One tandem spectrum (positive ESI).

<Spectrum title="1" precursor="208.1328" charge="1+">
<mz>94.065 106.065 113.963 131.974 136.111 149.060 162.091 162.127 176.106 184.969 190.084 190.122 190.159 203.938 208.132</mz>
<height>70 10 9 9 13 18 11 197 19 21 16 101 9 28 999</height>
<annotation>"C6H8N+" "C7H8N+" "" "" "C9H14N+" "C9H9O2+" "C10H12NO+" "C11H16N+" "C11H14NO+" "" "" "C12H16NO+" "" "" "C12H18NO2+ (precursor)"</annotation>
</Spectrum>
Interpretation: The ion is C12H18NO2+. Confidence 1.00. Retention time: 3.9 min.

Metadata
Source given for the study: environmental samples
Sample: extract: PPL solid-phase extraction; method: laboratory 16; material: algae extract
Dataset: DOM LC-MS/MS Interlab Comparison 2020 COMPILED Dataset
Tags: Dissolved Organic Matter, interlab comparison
